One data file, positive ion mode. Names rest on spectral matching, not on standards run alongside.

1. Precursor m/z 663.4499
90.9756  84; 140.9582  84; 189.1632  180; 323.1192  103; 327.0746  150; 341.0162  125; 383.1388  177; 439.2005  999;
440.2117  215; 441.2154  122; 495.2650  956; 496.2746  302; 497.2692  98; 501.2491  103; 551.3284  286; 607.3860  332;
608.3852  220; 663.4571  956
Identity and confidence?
C42H63O4P, [M+H]+: Tris(2,4-di-tert-butylphenyl)phosphate or an isomer (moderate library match). CC(C)(C)c1ccc(OP(=O)(Oc2ccc(C(C)(C)C)cc2C(C)(C)C)Oc2ccc(C(C)(C)C)cc2C(C)(C)C)c(C(C)(C)C)c1. Belongs to Organic acids and derivatives > Organic phosphoric acids and derivatives. Eluted at 1296 s.
Peaks: 327.0746 C18H16O4P+; 383.1388 C22H24O4P+; 439.2005 C26H32O4P+; 440.2117 C26H33O4P+•; 441.2154 C26H34O4P+; 495.2650 C30H40O4P+; 496.2746 C30H41O4P+•; 551.3284 C34H48O4P+; 663.4571 C42H64O4P+ precursor

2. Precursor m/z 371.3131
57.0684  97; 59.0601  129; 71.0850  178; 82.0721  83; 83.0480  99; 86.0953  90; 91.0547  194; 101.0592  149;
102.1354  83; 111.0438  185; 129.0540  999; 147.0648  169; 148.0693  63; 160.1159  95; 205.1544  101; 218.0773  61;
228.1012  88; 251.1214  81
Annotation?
Composition C22H43O4+; not identified further. Eluted at 1302 s.
Peaks: 71.0850 C5H11+; 83.0480 C5H7O+; 91.0547 C7H7+; 101.0592 C5H9O2+; 111.0438 C6H7O2+; 129.0540 C6H9O3+; 147.0648 C6H11O4+

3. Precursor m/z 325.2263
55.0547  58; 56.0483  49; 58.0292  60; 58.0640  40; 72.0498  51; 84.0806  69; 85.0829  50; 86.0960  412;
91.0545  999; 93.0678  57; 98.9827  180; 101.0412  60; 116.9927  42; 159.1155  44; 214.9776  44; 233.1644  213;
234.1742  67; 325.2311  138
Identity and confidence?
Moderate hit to Denatonium, CC[N+](CC)(CC(=O)Nc1c(C)cccc1C)Cc1ccccc1; C21H29N2O as [M]+. The formula is firmer than the structure. Belongs to Organic acids and derivatives / Carboxylic acids and derivatives. Eluted at 1305 s.
Peaks: 56.0483 C3H6N+; 58.0640 C3H8N+; 84.0806 C5H10N+; 86.0960 C5H12N+; 91.0545 C7H7+; 233.1644 C14H21N2O+

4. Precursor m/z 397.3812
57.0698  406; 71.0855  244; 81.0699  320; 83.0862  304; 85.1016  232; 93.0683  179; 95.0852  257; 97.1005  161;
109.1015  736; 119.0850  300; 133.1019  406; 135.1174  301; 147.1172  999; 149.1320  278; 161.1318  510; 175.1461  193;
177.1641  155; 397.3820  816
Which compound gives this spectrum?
Composition C29H49+; not identified further. Class: Steroids and steroid derivatives. Eluted at 1306 s.
Peaks: 57.0698 C4H9+; 71.0855 C5H11+; 81.0699 C6H9+; 83.0862 C6H11+; 85.1016 C6H13+; 95.0852 C7H11+; 97.1005 C7H13+; 109.1015 C8H13+; 119.0850 C9H11+; 133.1019 C10H13+; 135.1174 C10H15+; 147.1172 C11H15+; 149.1320 C11H17+; 161.1318 C12H17+; 177.1641 C13H21+; 397.3820 C29H49+ precursor
Candidates for C29H52O2 [M+H-2H2O]+, with the chance of each: CCC(CCC(C)C1CCC2C3CCC4CC(O)CCC4(C)C3CC(O)C12C)C(C)C (6%); Stigmastane-3,6-diol, CCC(CCC(C)C1CCC2C3CC(O)C4CC(O)CCC4(C)C3CCC12C)C(C)C (5%); none of these (89%)

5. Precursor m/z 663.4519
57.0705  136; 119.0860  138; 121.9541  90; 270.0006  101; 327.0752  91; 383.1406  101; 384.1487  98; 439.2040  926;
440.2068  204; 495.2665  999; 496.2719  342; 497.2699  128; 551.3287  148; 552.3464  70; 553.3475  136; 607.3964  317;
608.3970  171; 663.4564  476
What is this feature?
Tentative: Tris(2,4-di-tert-butylphenyl)phosphate (C42H63O4P, [M+H]+), CC(C)(C)c1ccc(OP(=O)(Oc2ccc(C(C)(C)C)cc2C(C)(C)C)Oc2ccc(C(C)(C)C)cc2C(C)(C)C)c(C(C)(C)C)c1, or a close isomer. Eluted at 1311 s.
Peaks: 327.0752 C18H16O4P+; 383.1406 C22H24O4P+; 439.2040 C26H32O4P+; 495.2665 C30H40O4P+; 551.3287 C34H48O4P+; 608.3970 C38H57O4P+•; 663.4564 C42H64O4P+ precursor

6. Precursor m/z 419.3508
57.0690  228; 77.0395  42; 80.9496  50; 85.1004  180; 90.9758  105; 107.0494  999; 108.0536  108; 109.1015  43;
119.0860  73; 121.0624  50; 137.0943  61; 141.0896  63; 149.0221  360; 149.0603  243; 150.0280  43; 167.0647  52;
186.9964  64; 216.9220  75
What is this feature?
Ion C27H47O3+, likely [M+H]+ of C27H46O3; structure open. Eluted at 1312 s.
Peaks: 57.0690 C4H9+; 77.0395 C6H5+; 85.1004 C6H13+; 107.0494 C7H7O+; 109.1015 C8H13+; 119.0860 C9H11+; 141.0896 C8H13O2+; 149.0603 C9H9O2+
Candidates for C27H46O3 [M+H]+, with the chance of each: octadecyl 3-(4-hydroxyphenyl)propanoate, CCCCCCCCCCCCCCCCCCOC(=O)CCc1ccc(O)cc1 (34%); 3-(4-octadecoxyphenyl)propanoic acid, CCCCCCCCCCCCCCCCCCOc1ccc(CCC(=O)O)cc1 (4%); none of these (62%)

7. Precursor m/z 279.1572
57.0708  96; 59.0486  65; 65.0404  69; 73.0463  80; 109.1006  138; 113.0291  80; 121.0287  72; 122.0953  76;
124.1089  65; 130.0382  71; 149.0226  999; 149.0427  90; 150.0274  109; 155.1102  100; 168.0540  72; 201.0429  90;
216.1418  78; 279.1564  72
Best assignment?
Ion C16H23O4+, likely [M+H]+ of C16H22O4; structure open. Class: Benzene and substituted derivatives. Eluted at 1314 s.
Peaks: 57.0708 C4H9+; 59.0486 C3H7O+; 109.1006 C8H13+; 121.0287 C7H5O2+; 149.0226 C8H5O3+; 279.1564 C16H23O4+ precursor
Candidates for C16H22O4 [M+H]+, with the chance of each: Dibutyl phthalate, CCCCOC(=O)c1ccccc1C(=O)OCCCC (26%); Diisobutyl phthalate, CC(C)COC(=O)c1ccccc1C(=O)OCC(C)C (11%); Octyl hydrogen phthalate, CCCCCCCCOC(=O)c1ccccc1C(=O)O (9%); Butyl isobutyl phthalate, CCCCOC(=O)c1ccccc1C(=O)OCC(C)C (5%); 2-(2-methylheptoxycarbonyl)benzoic acid, CCCCCC(C)COC(=O)c1ccccc1C(=O)O (3%); none of these (46%)

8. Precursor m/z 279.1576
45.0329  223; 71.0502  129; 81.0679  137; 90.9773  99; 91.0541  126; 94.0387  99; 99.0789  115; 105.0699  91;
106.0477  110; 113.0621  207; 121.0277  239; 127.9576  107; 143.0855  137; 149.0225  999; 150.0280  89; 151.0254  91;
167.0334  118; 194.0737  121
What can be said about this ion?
Ion C16H23O4+, likely [M+H]+ of C16H22O4; structure open. Class: Benzene and substituted derivatives. Eluted at 1316 s.
Peaks: 45.0329 C2H5O+; 91.0541 C7H7+; 99.0789 C6H11O+; 105.0699 C8H9+; 121.0277 C7H5O2+; 143.0855 C11H11+; 149.0225 C8H5O3+; 167.0334 C8H7O4+

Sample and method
Source: Nepenthes x ventrata
Mass spectrometer: Bruker Daltonics maXis series
Material: leaf blade
Time: 72 h
Extract: non-polar (MTBE)
Method: diluted 1:10 injection, positive mode
Treatment: fed Drosophila melanogaster
Title: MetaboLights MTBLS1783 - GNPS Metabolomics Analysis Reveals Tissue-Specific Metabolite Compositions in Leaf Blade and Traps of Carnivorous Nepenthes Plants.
Keywords: GNPS Metabolomics MetaboLights
MassIVE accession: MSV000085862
